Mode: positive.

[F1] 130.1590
mz:41.0382 y:100 id:C3H5+ loss of C5H15N | mz:43.0534 y:48 id:C3H7+ loss of C5H13N | mz:55.9344 y:45 | mz:60.9861 y:30 | mz:55.0539 y:15 id:C4H7+ loss of C4H13N | mz:45.0325 y:10 | mz:67.9523 y:4
Result: The ion is C8H20N+. It comes off at 217 s.

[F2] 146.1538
mz:41.0385 y:100 id:C3H5+ | mz:43.0535 y:69 id:C3H7+ | mz:57.0698 y:12 id:C4H9+ loss of C4H11NO | mz:64.9769 y:11 | mz:55.0541 y:5 id:C4H7+ loss of C4H13NO
Result: The ion is C8H20NO+. It comes off at 217 s.

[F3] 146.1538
mz:43.0535 y:100 id:C3H7+ | mz:57.0697 y:60 id:C4H9+ loss of C4H11NO | mz:41.0382 y:27 id:C3H5+ | mz:71.0855 y:9 id:C5H11+ loss of C3H9NO
Result: The ion is C8H20NO+. It comes off at 218 s.

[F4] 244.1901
mz:55.0540 y:100 id:C4H7+ | mz:43.0535 y:55 id:C3H7+ | mz:69.0698 y:53 id:C5H9+ | mz:57.0697 y:33 id:C4H9+ | mz:41.0385 y:26 id:C3H5+ | mz:67.0542 y:25 id:C5H7+ | mz:81.0704 y:24 id:C6H9+ | mz:79.0541 y:14 id:C6H7+ | mz:83.0846 y:13 id:C6H11+ | mz:58.0638 y:10 | mz:55.0178 y:9 id:C3H3O+ | mz:95.0857 y:8 id:C7H11+ | mz:91.0545 y:7 id:C7H7+ | mz:93.0703 y:7 id:C7H9+ | mz:170.0881 y:7 | mz:77.0383 y:6 id:C6H5+ | mz:44.0133 y:6 id:CH2NO+ | mz:105.0706 y:6 id:C8H9+ | mz:72.0806 y:6 id:C4H10N+ | mz:42.0330 y:6 id:C2H4N+ | mz:43.0175 y:5 id:C2H3O+ | mz:72.0437 y:5 id:C3H6NO+
Result: The ion is C13H26NO3+. It comes off at 220 s.

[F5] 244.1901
mz:226.1800 y:100 id:C13H24NO2+ loss of H2O | mz:198.2220 y:59 | mz:208.1695 y:45 id:C13H22NO+ loss of 2 H2O | mz:180.1746 y:20 id:C12H22N+ loss of CH2O2 + H2O | mz:173.1310 y:8 | mz:181.1572 y:7 id:C12H21O+ loss of CH5NO2 | mz:156.1742 y:6 id:C10H22N+ loss of C3H4O3 | mz:198.1871 y:6 | mz:81.0700 y:5 id:C6H9+ | mz:121.1002 y:4 id:C9H13+ | mz:163.1467 y:4 | mz:71.0859 y:4 id:C5H11+
Result: C13H26NO3+; most likely C13H25NO3 as [M+H]+. No structure assigned. It comes off at 221 s.

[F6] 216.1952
mz:43.0534 y:100 id:C3H7+ | mz:44.0489 y:46 id:C2H6N+ | mz:58.0645 y:39 id:C3H8N+ | mz:41.0383 y:26 id:C3H5+ | mz:57.0696 y:24 id:C4H9+ | mz:45.0331 y:20 id:C2H5O+ | mz:71.0863 y:17 id:C5H11+ | mz:43.0169 y:8 id:C2H3O+ | mz:67.0539 y:8 id:C5H7+ | mz:60.0420 y:7 | mz:81.0184 y:6 | mz:86.9561 y:6 | mz:42.0326 y:5 | mz:84.9570 y:5 | mz:72.0805 y:5 id:C4H10N+
Result: C12H26NO2+; most likely C12H25NO2 as [M+H]+. No structure assigned. It comes off at 219 s.

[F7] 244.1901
mz:226.1801 y:100 id:C13H24NO2+ loss of H2O | mz:208.1694 y:60 id:C13H22NO+ loss of 2 H2O | mz:180.1756 y:17 id:C12H22N+ loss of CH2O2 + H2O | mz:198.2222 y:15 | mz:198.1844 y:9 id:C12H24NO+ loss of CH2O2 | mz:163.1484 y:7 id:C12H19+ loss of CH7NO3 | mz:170.0919 y:4
Result: C13H26NO3+; most likely C13H25NO3 as [M+H]+. No structure assigned. It comes off at 219 s.
Chance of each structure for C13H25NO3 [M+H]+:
- 0.21 13-amino-13-oxotridecanoic acid, NC(=O)CCCCCCCCCCCC(=O)O (in silico)
- 0.79 not listed

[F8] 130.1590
mz:57.0698 y:100 id:C4H9+ loss of C4H11N | mz:71.0861 y:90 id:C5H11+ loss of C3H9N | mz:43.0534 y:86 id:C3H7+ loss of C5H13N | mz:130.1595 y:80 id:precursor | mz:41.0384 y:25 id:C3H5+ loss of C5H15N | mz:55.9343 y:23 | mz:86.0177 y:13 | mz:44.9908 y:13 | mz:88.9657 y:12 | mz:88.9821 y:7 | mz:102.0115 y:4
Result: The ion is C8H20N+. It comes off at 218 s.

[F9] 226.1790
mz:43.0533 y:100 id:C3H7+ | mz:41.0386 y:82 id:C3H5+ | mz:55.0539 y:74 id:C4H7+ | mz:68.0510 y:71 | mz:55.0180 y:48 id:C3H3O+ | mz:91.0545 y:35 id:C7H7+ | mz:69.0670 y:34 | mz:130.0648 y:29 | mz:56.9653 y:26 | mz:84.9589 y:23 | mz:51.0224 y:21 id:C4H3+ | mz:123.0820 y:21 | mz:57.0697 y:18 id:C4H9+ | mz:118.9391 y:9 | mz:154.0680 y:7 | mz:97.0023 y:5
Result: The ion is C13H24NO2+. It comes off at 220 s.

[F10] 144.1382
mz:43.0535 y:100 id:C3H7+ | mz:57.0697 y:92 id:C4H9+ loss of C4H9NO | mz:41.0383 y:37 id:C3H5+ | mz:88.0754 y:34 id:C4H10NO+ loss of C4H8 | mz:74.0602 y:25 id:C3H8NO+ loss of C5H10 | mz:144.1380 y:12 id:precursor | mz:57.0336 y:12 id:C3H5O+ loss of C5H13N | mz:44.0132 y:9 id:CH2NO+ | mz:55.0540 y:8 id:C4H7+ loss of C4H11NO | mz:102.0919 y:7 id:C5H12NO+ loss of C3H6 | mz:84.9594 y:7 | mz:71.0489 y:7 id:C4H7O+ loss of C4H11N | mz:43.0171 y:6 id:C2H3O+ | mz:62.9818 y:5 | mz:84.0801 y:5 id:C5H10N+ loss of C3H8O | mz:82.0641 y:4 id:C5H8N+ loss of C3H10O
Result: C8H18NO+; most likely C8H17NO as [M+H]+. No structure assigned. It comes off at 221 s.
Chance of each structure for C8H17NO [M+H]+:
- 0.40 Octanamide, CCCCCCCC(N)=O
- 0.60 not listed

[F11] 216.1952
mz:156.1745 y:100 id:C10H22N+ loss of C2H4O2 | mz:44.0489 y:23 id:C2H6N+ | mz:58.0646 y:21 id:C3H8N+ | mz:57.0698 y:17 id:C4H9+ | mz:43.0535 y:16 id:C3H7+ | mz:71.0859 y:9 id:C5H11+ | mz:60.0444 y:5 id:C2H6NO+
Result: C12H26NO2+; most likely C12H25NO2 as [M+H]+. No structure assigned. It comes off at 218 s.

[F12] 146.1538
mz:41.0383 y:100 id:C3H5+ | mz:43.0536 y:64 id:C3H7+ | mz:55.0539 y:13 id:C4H7+ loss of C4H13NO | mz:57.0698 y:8 id:C4H9+ loss of C4H11NO
Result: The ion is C8H20NO+. It comes off at 218 s.

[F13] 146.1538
mz:43.0537 y:100 id:C3H7+ | mz:57.0698 y:77 id:C4H9+ loss of C4H11NO | mz:41.0384 y:30 id:C3H5+ | mz:71.0857 y:10 id:C5H11+ loss of C3H9NO
Result: The ion is C8H20NO+. It comes off at 217 s.

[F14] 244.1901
mz:55.0538 y:100 id:C4H7+ | mz:43.0535 y:84 id:C3H7+ | mz:57.0698 y:58 id:C4H9+ | mz:41.0385 y:51 id:C3H5+ | mz:69.0698 y:41 id:C5H9+ | mz:55.0169 y:19 id:C3H3O+ | mz:93.0695 y:17 id:C7H9+ | mz:44.0500 y:17 id:C2H6N+ | mz:107.0857 y:16 id:C8H11+ | mz:84.9601 y:15 | mz:58.0739 y:12 | mz:67.0540 y:11 id:C5H7+ | mz:69.0325 y:10 id:C4H5O+ | mz:79.0550 y:9 id:C6H7+ | mz:81.0682 y:8 | mz:82.0732 y:8 | mz:86.0593 y:7 id:C4H8NO+ | mz:86.0979 y:7 | mz:95.0851 y:6 id:C7H11+ | mz:44.0127 y:6 id:CH2NO+ | mz:43.0165 y:5
Result: C13H26NO3+; most likely C13H25NO3 as [M+H]+. No structure assigned. Likely class: Fatty Acyls. It comes off at 221 s.
Chance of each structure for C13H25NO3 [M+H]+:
- 0.14 13-amino-13-oxotridecanoic acid, NC(=O)CCCCCCCCCCCC(=O)O (in silico)
- 0.86 not listed

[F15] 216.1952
mz:43.0535 y:100 id:C3H7+ | mz:44.0492 y:98 id:C2H6N+ | mz:57.0697 y:72 id:C4H9+ | mz:41.0380 y:50 id:C3H5+ | mz:58.0653 y:18 id:C3H8N+ | mz:55.0539 y:15 id:C4H7+ | mz:60.0447 y:12 id:C2H6NO+ | mz:43.0174 y:9 id:C2H3O+ | mz:95.9366 y:7 | mz:56.0491 y:6 id:C3H6N+ | mz:56.9642 y:6 | mz:71.0835 y:6 | mz:96.0822 y:5
Result: C12H26NO2+; most likely C12H25NO2 as [M+H]+. No structure assigned. It comes off at 218 s.

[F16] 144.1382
mz:43.0535 y:100 id:C3H7+ | mz:41.0384 y:94 id:C3H5+ | mz:62.9820 y:20 | mz:57.0697 y:15 id:C4H9+ loss of C4H9NO | mz:57.0331 y:13 id:C3H5O+ loss of C5H13N | mz:55.0540 y:13 id:C4H7+ loss of C4H11NO | mz:46.0285 y:10 id:CH4NO+ loss of C7H14 | mz:55.0163 y:9 | mz:67.0544 y:7 id:C5H7+ loss of C3H11NO | mz:74.0599 y:7 id:C3H8NO+ loss of C5H10 | mz:59.0367 y:6
Result: The ion is C8H18NO+. It comes off at 221 s.

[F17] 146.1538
mz:43.0536 y:100 id:C3H7+ | mz:57.0698 y:70 id:C4H9+ loss of C4H11NO | mz:41.0384 y:31 id:C3H5+ | mz:71.0848 y:6 id:C5H11+ loss of C3H9NO
Result: The ion is C8H20NO+. It comes off at 221 s.

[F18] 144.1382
mz:41.0384 y:100 id:C3H5+ | mz:43.0534 y:76 id:C3H7+ | mz:55.0540 y:17 id:C4H7+ loss of C4H11NO | mz:44.0130 y:12 id:CH2NO+ | mz:62.9827 y:11 | mz:43.0170 y:11 id:C2H3O+ | mz:57.0692 y:9 id:C4H9+ loss of C4H9NO | mz:56.9650 y:8 | mz:59.0367 y:7 | mz:46.0283 y:6 id:CH4NO+ loss of C7H14 | mz:55.0174 y:5 id:C3H3O+ loss of C5H15N | mz:72.0446 y:4 id:C3H6NO+ loss of C5H12
Result: C8H18NO+; most likely C8H17NO as [M+H]+. No structure assigned. It comes off at 219 s.
Chance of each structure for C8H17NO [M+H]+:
- 0.40 Octanamide, CCCCCCCC(N)=O
- 0.60 not listed

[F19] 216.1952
mz:156.1745 y:100 id:C10H22N+ loss of C2H4O2 | mz:58.0650 y:29 id:C3H8N+ | mz:57.0697 y:29 id:C4H9+ | mz:44.0495 y:26 id:C2H6N+ | mz:43.0532 y:16 id:C3H7+ | mz:216.1950 y:11 id:precursor | mz:60.0439 y:10 id:C2H6NO+ | mz:114.0914 y:10 id:C6H12NO+ | mz:71.0862 y:10 id:C5H11+ | mz:45.0325 y:7 id:C2H5O+ | mz:55.0538 y:6 id:C4H7+ | mz:41.0385 y:5 id:C3H5+ | mz:156.9555 y:4 | mz:198.1875 y:4
Result: The ion is C12H26NO2+. It comes off at 219 s.

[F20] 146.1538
mz:57.0699 y:100 id:C4H9+ loss of C4H11NO | mz:71.0854 y:61 id:C5H11+ loss of C3H9NO | mz:146.1543 y:38 id:precursor | mz:43.0537 y:38 id:C3H7+ | mz:41.0385 y:4 id:C3H5+
Result: The ion is C8H20NO+. It comes off at 221 s.

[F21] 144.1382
mz:57.0697 y:100 id:C4H9+ loss of C4H9NO | mz:43.0535 y:85 id:C3H7+ | mz:88.0753 y:61 id:C4H10NO+ loss of C4H8 | mz:41.0384 y:34 id:C3H5+ | mz:144.1387 y:24 id:precursor | mz:74.0598 y:23 id:C3H8NO+ loss of C5H10 | mz:55.0539 y:20 id:C4H7+ loss of C4H11NO | mz:102.0909 y:14 id:C5H12NO+ loss of C3H6 | mz:57.0331 y:11 id:C3H5O+ loss of C5H13N | mz:71.0485 y:9 id:C4H7O+ loss of C4H11N | mz:67.0539 y:8 id:C5H7+ loss of C3H11NO | mz:84.9595 y:7 | mz:44.0131 y:6 id:CH2NO+
Result: C8H18NO+; most likely C8H17NO as [M+H]+. No structure assigned. It comes off at 219 s.
Chance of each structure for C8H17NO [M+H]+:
- 0.40 Octanamide, CCCCCCCC(N)=O
- 0.60 not listed

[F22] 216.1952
mz:216.1954 y:100 id:precursor | mz:156.1747 y:65 id:C10H22N+ loss of C2H4O2 | mz:44.0478 y:5 | mz:198.2225 y:5 | mz:158.1533 y:4 id:C9H20NO+ loss of C3H6O | mz:71.0834 y:4 | mz:58.0649 y:3 id:C3H8N+ | mz:142.1588 y:3 id:C9H20N+ loss of C3H6O2 | mz:198.1835 y:3 | mz:43.0174 y:3 id:C2H3O+ | mz:69.0697 y:3 id:C5H9+
Result: C12H26NO2+; most likely C12H25NO2 as [M+H]+. No structure assigned. It comes off at 219 s.
Chance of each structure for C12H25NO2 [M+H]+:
- 0.12 methyl (2S)-2-(octylamino)propanoate, CCCCCCCCNC(C)C(=O)OC
- 0.04 3-(octylamino)butanoic acid, CCCCCCCCNC(C)CC(=O)O
- 0.84 not listed

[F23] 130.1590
mz:57.0698 y:100 id:C4H9+ loss of C4H11N | mz:43.0536 y:90 id:C3H7+ loss of C5H13N | mz:41.0382 y:31 id:C3H5+ loss of C5H15N | mz:88.9801 y:14 | mz:56.0484 y:12 | mz:70.0653 y:9 | mz:44.9908 y:8 | mz:56.9420 y:8 | mz:71.0836 y:7 | mz:55.0539 y:6 id:C4H7+ loss of C4H13N | mz:60.9858 y:5
Result: The ion is C8H20N+. It comes off at 218 s.

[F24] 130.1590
mz:43.0536 y:100 id:C3H7+ loss of C5H13N | mz:41.0385 y:63 id:C3H5+ loss of C5H15N | mz:57.0698 y:57 id:C4H9+ loss of C4H11N | mz:55.9340 y:13 | mz:71.0860 y:11 id:C5H11+ loss of C3H9N | mz:45.0301 y:11 | mz:44.9908 y:7 | mz:88.9789 y:7 | mz:68.9521 y:6 | mz:43.0136 y:6 | mz:68.0054 y:5
Result: The ion is C8H20N+. It comes off at 217 s.

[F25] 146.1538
mz:57.0698 y:100 id:C4H9+ loss of C4H11NO | mz:71.0857 y:45 id:C5H11+ loss of C3H9NO | mz:43.0535 y:40 id:C3H7+ | mz:146.1541 y:30 id:precursor | mz:41.0382 y:7 id:C3H5+
Result: The ion is C8H20NO+. It comes off at 218 s.

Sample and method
Instrument: 6540 Q-TOF LC/MS
Study design: Phaeobacter piscinae S26 wild type was compared with a TDA-deficient tdaB deletion mutant grown stagnant in IOCG medium. Metabolomes were sampled at 17 h (exponential) and 72 h (stationary) to see how loss of TDA changes the secondary metabolome.
Run type: blank
Dataset: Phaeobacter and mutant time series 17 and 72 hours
